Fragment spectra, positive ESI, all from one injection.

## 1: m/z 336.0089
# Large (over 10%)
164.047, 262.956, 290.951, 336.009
No confident match or formula. Retention time: 2.9 min.

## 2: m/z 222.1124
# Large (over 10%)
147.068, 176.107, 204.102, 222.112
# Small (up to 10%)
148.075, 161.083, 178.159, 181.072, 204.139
Ion C12H16NO3+, likely [M+H]+ of C12H15NO3; structure open. Retention time: 2.9 min.
Annotated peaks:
  147.068 = C9H9NO+•
  176.107 = C11H14NO+ (CH2O2 lost)
  204.102 = C12H14NO2+ (H2O lost)
  222.112 = C12H16NO3+ (precursor)

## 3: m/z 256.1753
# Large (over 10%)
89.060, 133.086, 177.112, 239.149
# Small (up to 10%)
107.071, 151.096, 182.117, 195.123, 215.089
Best structure, with high confidence: pentaethylene glycol, OCCOCCOCCOCCOCCO (C10H22O6, [M+NH4]+). Likely class: Organooxygen compounds. Retention time: 2.9 min.
Annotated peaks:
  89.060 = C4H9O2+
  133.086 = C6H13O3+
  151.096 = C6H15O4+
  177.112 = C8H17O4+ (C2H9NO2 lost)
  195.123 = C8H19O5+ (C2H7NO lost)
  239.149 = C10H23O6+ (NH3 lost)
Candidates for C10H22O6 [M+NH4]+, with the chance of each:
  pentaethylene glycol, OCCOCCOCCOCCOCCO: 0.91
  other: 0.09

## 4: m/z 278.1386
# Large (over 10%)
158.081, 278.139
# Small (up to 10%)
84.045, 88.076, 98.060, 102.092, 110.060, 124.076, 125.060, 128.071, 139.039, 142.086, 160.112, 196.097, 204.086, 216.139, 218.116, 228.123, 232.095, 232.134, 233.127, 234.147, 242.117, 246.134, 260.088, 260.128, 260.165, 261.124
The ion is C15H20NO4+. Retention time: 2.9 min.
Annotated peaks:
  84.045 = C4H6NO+
  88.076 = C4H10NO+
  98.060 = C5H8NO+
  102.092 = C5H12NO+
  110.060 = C6H8NO+
  124.076 = C7H10NO+
  125.060 = C7H9O2+
  128.071 = C6H10NO2+
  139.039 = C7H7O3+
  142.086 = C7H12NO2+
  158.081 = C7H12NO3+
  160.112 = C11H14N+
  196.097 = C10H14NO3+ (C5H6O lost)
  216.139 = C14H18NO+ (CH2O3 lost)
  232.134 = C14H18NO2+ (CH2O2 lost)
  242.117 = C15H16NO2+ (2 H2O lost)
  260.128 = C15H18NO3+ (H2O lost)
  278.139 = C15H20NO4+ (precursor)

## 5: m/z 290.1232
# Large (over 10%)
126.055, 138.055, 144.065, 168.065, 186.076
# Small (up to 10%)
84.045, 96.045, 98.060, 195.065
The ion is C12H20NO7+. Likely class: Organooxygen compounds. Retention time: 2.9 min.
Annotated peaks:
  84.045 = C4H6NO+
  96.045 = C5H6NO+
  98.060 = C5H8NO+
  126.055 = C6H8NO2+
  138.055 = C7H8NO2+
  144.065 = C6H10NO3+
  168.065 = C8H10NO3+
  186.076 = C8H12NO4+
Candidates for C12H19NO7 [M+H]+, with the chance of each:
  C=C(C)C(=O)OC1OC(CO)C(O)C(O)C1NC(C)=O: 0.13
  CC(=O)N(C(=O)C1CC1)C1C(O)OC(CO)C(O)C1O (in silico): 0.04
  C=C(C)C(=O)OCC1OC(O)C(NC(C)=O)C(O)C1O: 0.03
  other: 0.80

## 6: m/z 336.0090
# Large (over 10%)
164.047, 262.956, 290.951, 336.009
No annotation. Retention time: 3.0 min.

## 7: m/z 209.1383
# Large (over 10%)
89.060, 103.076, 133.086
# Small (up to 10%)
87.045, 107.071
The ion is C9H21O5+. Likely class: Organooxygen compounds. Retention time: 3.0 min.
Annotated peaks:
  87.045 = C4H7O2+
  89.060 = C4H9O2+
  103.076 = C5H11O2+
  107.071 = C4H11O3+
  133.086 = C6H13O3+ (C3H8O2 lost)

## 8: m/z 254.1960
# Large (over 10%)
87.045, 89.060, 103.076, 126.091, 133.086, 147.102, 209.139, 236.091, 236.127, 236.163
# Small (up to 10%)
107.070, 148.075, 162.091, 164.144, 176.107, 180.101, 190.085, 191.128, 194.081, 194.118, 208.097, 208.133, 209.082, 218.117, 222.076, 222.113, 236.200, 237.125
Ion C11H28NO5+, likely [M+NH4]+ of C11H24O5; structure open. Retention time: 3.0 min.
Annotated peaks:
  87.045 = C4H7O2+
  89.060 = C4H9O2+
  103.076 = C5H11O2+
  107.070 = C4H11O3+
  133.086 = C6H13O3+
  164.144 = C11H18N+ (H10O5 lost)
  191.128 = C9H19O4+ (C2H9NO lost)
  209.139 = C9H21O5+ (C2H7N lost)

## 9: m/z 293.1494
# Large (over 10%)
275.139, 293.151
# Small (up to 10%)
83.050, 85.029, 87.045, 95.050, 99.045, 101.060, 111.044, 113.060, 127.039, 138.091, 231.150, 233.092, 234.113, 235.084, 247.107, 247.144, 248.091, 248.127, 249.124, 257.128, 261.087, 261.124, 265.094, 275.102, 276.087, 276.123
The ion is C15H21N2O4+. May be an in-source fragment. Retention time: 3.0 min.
Annotated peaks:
  83.050 = C5H7O+
  85.029 = C4H5O2+
  87.045 = C4H7O2+
  95.050 = C6H7O+
  99.045 = C5H7O2+
  101.060 = C5H9O2+
  111.044 = C6H7O2+
  113.060 = C6H9O2+
  127.039 = C6H7O3+
  138.091 = C8H12NO+
  231.150 = C14H19N2O+ (CH2O3 lost)
  233.092 = C12H13N2O3+ (C3H8O lost)
  234.113 = C13H16NO3+ (C2H5NO lost)
  247.107 = C13H15N2O3+ (C2H6O lost)
  247.144 = C14H19N2O2+ (CH2O2 lost)
  249.124 = C13H17N2O3+ (C2H4O lost)
  261.124 = C14H17N2O3+ (CH4O lost)
  275.139 = C15H19N2O3+ (H2O lost)
  276.123 = C15H18NO4+ (NH3 lost)
  293.151 = C15H21N2O4+ (precursor)

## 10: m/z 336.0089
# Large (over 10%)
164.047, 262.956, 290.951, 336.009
Not annotated. Retention time: 3.1 min.

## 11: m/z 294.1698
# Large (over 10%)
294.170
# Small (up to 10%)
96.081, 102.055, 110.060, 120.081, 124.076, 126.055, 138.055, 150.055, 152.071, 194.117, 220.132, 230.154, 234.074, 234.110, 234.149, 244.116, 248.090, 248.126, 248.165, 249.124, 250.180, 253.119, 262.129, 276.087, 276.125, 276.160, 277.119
The ion is C16H24NO4+. Retention time: 3.1 min.
Annotated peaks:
  96.081 = C6H10N+
  102.055 = C4H8NO2+
  110.060 = C6H8NO+
  120.081 = C8H10N+
  124.076 = C7H10NO+
  126.055 = C6H8NO2+
  138.055 = C7H8NO2+
  150.055 = C8H8NO2+
  152.071 = C8H10NO2+
  194.117 = C11H16NO2+
  230.154 = C15H20NO+ (CH2O2 + H2O lost)
  234.149 = C14H20NO2+ (C2H4O2 lost)
  248.165 = C15H22NO2+ (CH2O2 lost)
  250.180 = C15H24NO2+ (CO2 lost)
  276.160 = C16H22NO3+ (H2O lost)
  294.170 = C16H24NO4+ (precursor)

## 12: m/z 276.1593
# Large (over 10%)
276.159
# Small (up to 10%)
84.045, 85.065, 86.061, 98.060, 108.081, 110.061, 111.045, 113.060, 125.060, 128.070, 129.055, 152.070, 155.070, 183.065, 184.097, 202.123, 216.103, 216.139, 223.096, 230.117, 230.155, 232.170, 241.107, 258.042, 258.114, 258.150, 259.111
The ion is C16H22NO3+. Retention time: 3.1 min.
Annotated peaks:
  84.045 = C4H6NO+
  85.065 = C5H9O+
  86.061 = C4H8NO+
  98.060 = C5H8NO+
  108.081 = C7H10N+
  110.061 = C6H8NO+
  111.045 = C6H7O2+
  113.060 = C6H9O2+
  125.060 = C7H9O2+
  128.070 = C6H10NO2+
  129.055 = C6H9O3+
  152.070 = C8H10NO2+
  155.070 = C8H11O3+
  184.097 = C9H14NO3+ (C7H8 lost)
  202.123 = C13H16NO+ (C3H6O2 lost)
  216.103 = C13H14NO2+ (C3H8O lost)
  216.139 = C14H18NO+ (C2H4O2 lost)
  230.155 = C15H20NO+ (CH2O2 lost)
  232.170 = C15H22NO+ (CO2 lost)
  258.150 = C16H20NO2+ (H2O lost)
  276.159 = C16H22NO3+ (precursor)

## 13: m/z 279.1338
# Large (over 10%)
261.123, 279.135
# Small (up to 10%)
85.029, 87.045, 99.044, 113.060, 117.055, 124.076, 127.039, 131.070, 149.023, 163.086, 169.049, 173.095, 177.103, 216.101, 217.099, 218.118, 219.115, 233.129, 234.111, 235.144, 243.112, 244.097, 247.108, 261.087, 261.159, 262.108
Tentative composition C14H19N2O4+. Retention time: 3.1 min.
Annotated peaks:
  85.029 = C4H5O2+
  87.045 = C4H7O2+
  99.044 = C5H7O2+
  113.060 = C6H9O2+
  117.055 = C5H9O3+
  124.076 = C7H10NO+
  127.039 = C6H7O3+
  131.070 = C6H11O3+
  149.023 = C8H5O3+
  163.086 = C9H11N2O+
  169.049 = C8H9O4+
  177.103 = C10H13N2O+
  218.118 = C13H16NO2+ (CH3NO2 lost)
  233.129 = C13H17N2O2+ (CH2O2 lost)
  235.144 = C13H19N2O2+ (CO2 lost)
  243.112 = C14H15N2O2+ (2 H2O lost)
  244.097 = C14H14NO3+ (H2O + NH3 lost)
  247.108 = C13H15N2O3+ (CH4O lost)
  261.123 = C14H17N2O3+ (H2O lost)
  262.108 = C14H16NO4+ (NH3 lost)
  279.135 = C14H19N2O4+ (precursor)

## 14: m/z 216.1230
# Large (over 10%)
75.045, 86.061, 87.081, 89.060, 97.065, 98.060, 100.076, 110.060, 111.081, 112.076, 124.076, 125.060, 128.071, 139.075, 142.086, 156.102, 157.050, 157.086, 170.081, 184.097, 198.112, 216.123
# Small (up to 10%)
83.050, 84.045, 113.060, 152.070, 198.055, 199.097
The ion is C10H18NO4+. Retention time: 3.1 min.
Annotated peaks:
  75.045 = C3H7O2+
  83.050 = C5H7O+
  84.045 = C4H6NO+
  86.061 = C4H8NO+
  87.081 = C5H11O+
  89.060 = C4H9O2+
  97.065 = C6H9O+
  98.060 = C5H8NO+
  100.076 = C5H10NO+
  110.060 = C6H8NO+
  111.081 = C7H11O+
  112.076 = C6H10NO+
  113.060 = C6H9O2+
  124.076 = C7H10NO+ (C3H8O3 lost)
  125.060 = C7H9O2+ (C3H9NO2 lost)
  128.071 = C6H10NO2+ (C4H8O2 lost)
  139.075 = C8H11O2+ (C2H7NO2 lost)
  142.086 = C7H12NO2+ (C3H6O2 lost)
  152.070 = C8H10NO2+ (C2H8O2 lost)
  156.102 = C8H14NO2+ (C2H4O2 lost)
  157.050 = C7H9O4+ (C3H9N lost)
  157.086 = C8H13O3+ (C2H5NO lost)
  170.081 = C8H12NO3+ (C2H6O lost)
  184.097 = C9H14NO3+ (CH4O lost)
  198.112 = C10H16NO3+ (H2O lost)
  199.097 = C10H15O4+ (NH3 lost)
  216.123 = C10H18NO4+ (precursor)

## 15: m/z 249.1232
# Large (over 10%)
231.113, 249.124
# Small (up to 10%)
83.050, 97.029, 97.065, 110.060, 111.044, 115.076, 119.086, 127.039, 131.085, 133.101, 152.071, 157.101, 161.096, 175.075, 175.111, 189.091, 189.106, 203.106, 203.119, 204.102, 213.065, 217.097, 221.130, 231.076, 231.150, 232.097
The ion is C13H17N2O3+. Retention time: 3.1 min.
Annotated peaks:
  83.050 = C5H7O+
  97.029 = C5H5O2+
  97.065 = C6H9O+
  110.060 = C6H8NO+
  111.044 = C6H7O2+
  115.076 = C6H11O2+
  119.086 = C9H11+
  127.039 = C6H7O3+
  131.085 = C10H11+
  133.101 = C10H13+
  152.071 = C8H10NO2+ (C5H7NO lost)
  157.101 = C12H13+ (CH4N2O3 lost)
  161.096 = C11H13O+ (C2H4N2O2 lost)
  175.075 = C11H11O2+ (C2H6N2O lost)
  189.091 = C12H13O2+ (CH4N2O lost)
  203.119 = C12H15N2O+ (CH2O2 lost)
  204.102 = C12H14NO2+ (CH3NO lost)
  217.097 = C12H13N2O2+ (CH4O lost)
  221.130 = C12H17N2O2+ (CO lost)
  231.113 = C13H15N2O2+ (H2O lost)
  232.097 = C13H14NO3+ (NH3 lost)
  249.124 = C13H17N2O3+ (precursor)

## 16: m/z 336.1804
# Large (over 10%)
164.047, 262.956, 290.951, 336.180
Unassigned. Retention time: 3.1 min.

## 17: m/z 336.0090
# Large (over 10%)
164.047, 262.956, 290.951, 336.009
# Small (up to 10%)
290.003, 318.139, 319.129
Unassigned. Retention time: 3.2 min.

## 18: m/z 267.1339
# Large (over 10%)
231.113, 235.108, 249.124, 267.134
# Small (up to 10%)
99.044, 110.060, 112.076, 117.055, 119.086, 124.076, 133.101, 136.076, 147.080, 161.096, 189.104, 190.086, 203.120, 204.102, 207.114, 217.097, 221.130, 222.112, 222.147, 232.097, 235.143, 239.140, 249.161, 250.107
Ion C13H19N2O4+, likely [M+H]+ of C13H18N2O4; structure open. Retention time: 3.2 min.
Annotated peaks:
  99.044 = C5H7O2+
  110.060 = C6H8NO+
  112.076 = C6H10NO+
  117.055 = C5H9O3+
  119.086 = C9H11+
  124.076 = C7H10NO+
  147.080 = C10H11O+
  161.096 = C11H13O+
  204.102 = C12H14NO2+ (CH5NO2 lost)
  207.114 = C11H15N2O2+ (C2H4O2 lost)
  217.097 = C12H13N2O2+ (CH6O2 lost)
  221.130 = C12H17N2O2+ (CH2O2 lost)
  222.112 = C12H16NO3+ (CH3NO lost)
  231.113 = C13H15N2O2+ (2 H2O lost)
  232.097 = C13H14NO3+ (H2O + NH3 lost)
  235.108 = C12H15N2O3+ (CH4O lost)
  239.140 = C12H19N2O3+ (CO lost)
  249.124 = C13H17N2O3+ (H2O lost)
  267.134 = C13H19N2O4+ (precursor)

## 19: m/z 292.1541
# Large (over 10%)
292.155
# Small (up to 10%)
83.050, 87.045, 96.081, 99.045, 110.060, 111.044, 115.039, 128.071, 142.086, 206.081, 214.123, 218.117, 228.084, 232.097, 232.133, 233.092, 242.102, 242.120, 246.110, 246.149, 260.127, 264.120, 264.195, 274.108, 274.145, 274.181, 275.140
The ion is C16H22NO4+. Retention time: 3.2 min.
Annotated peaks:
  83.050 = C5H7O+
  87.045 = C4H7O2+
  96.081 = C6H10N+
  99.045 = C5H7O2+
  110.060 = C6H8NO+
  111.044 = C6H7O2+
  115.039 = C5H7O3+
  128.071 = C6H10NO2+
  142.086 = C7H12NO2+
  206.081 = C11H12NO3+ (C5H10O lost)
  214.123 = C14H16NO+ (C2H6O3 lost)
  232.097 = C13H14NO3+ (C3H8O lost)
  232.133 = C14H18NO2+ (C2H4O2 lost)
  246.149 = C15H20NO2+ (CH2O2 lost)
  274.145 = C16H20NO3+ (H2O lost)
  292.155 = C16H22NO4+ (precursor)

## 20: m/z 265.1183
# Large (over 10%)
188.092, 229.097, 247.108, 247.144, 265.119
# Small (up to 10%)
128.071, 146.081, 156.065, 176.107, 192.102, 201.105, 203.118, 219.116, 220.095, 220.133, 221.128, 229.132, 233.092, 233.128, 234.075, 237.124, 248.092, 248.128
The ion is C13H17N2O4+. Retention time: 3.3 min.
Annotated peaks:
  128.071 = C6H10NO2+
  146.081 = C6H12NO3+
  156.065 = C7H10NO3+
  188.092 = C8H14NO4+ (C5H3N lost)
  192.102 = C11H14NO2+ (C2H3NO2 lost)
  203.118 = C12H15N2O+ (CH2O3 lost)
  229.097 = C13H13N2O2+ (2 H2O lost)
  233.092 = C12H13N2O3+ (CH4O lost)
  237.124 = C12H17N2O3+ (CO lost)
  247.108 = C13H15N2O3+ (H2O lost)
  248.092 = C13H14NO4+ (NH3 lost)
  265.119 = C13H17N2O4+ (precursor)

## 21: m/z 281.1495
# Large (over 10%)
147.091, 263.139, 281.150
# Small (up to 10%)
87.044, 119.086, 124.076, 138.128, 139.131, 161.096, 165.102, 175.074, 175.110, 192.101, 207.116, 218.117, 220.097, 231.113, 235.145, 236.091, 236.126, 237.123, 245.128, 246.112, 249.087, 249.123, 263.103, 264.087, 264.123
The ion is C14H21N2O4+. Retention time: 3.3 min.
Annotated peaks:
  87.044 = C4H7O2+
  119.086 = C9H11+
  124.076 = C7H10NO+
  138.128 = C9H16N+
  147.091 = C9H11N2+
  161.096 = C11H13O+
  165.102 = C9H13N2O+
  220.097 = C12H14NO3+ (C2H7NO lost)
  231.113 = C13H15N2O2+ (CH6O2 lost)
  235.145 = C13H19N2O2+ (CH2O2 lost)
  237.123 = C12H17N2O3+ (C2H4O lost)
  249.123 = C13H17N2O3+ (CH4O lost)
  263.139 = C14H19N2O3+ (H2O lost)
  264.123 = C14H18NO4+ (NH3 lost)
  281.150 = C14H21N2O4+ (precursor)

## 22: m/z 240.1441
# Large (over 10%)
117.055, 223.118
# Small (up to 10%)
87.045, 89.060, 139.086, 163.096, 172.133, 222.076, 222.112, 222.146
The ion is C9H22NO6+. Likely class: Carboxylic acids and derivatives. Retention time: 3.4 min.
Annotated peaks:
  87.045 = C4H7O2+
  89.060 = C4H9O2+
  117.055 = C5H9O3+
  163.096 = C7H15O4+ (C2H7NO2 lost)
  223.118 = C9H19O6+ (NH3 lost)

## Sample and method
Study organism: Microbiota
Mass spectrometer: Q Exactive
Method: Q Exactive
Material: coral reef dissolved organic matter
Title: 190325 TX CU18 MCSMAC MeOH H20 FA
Repository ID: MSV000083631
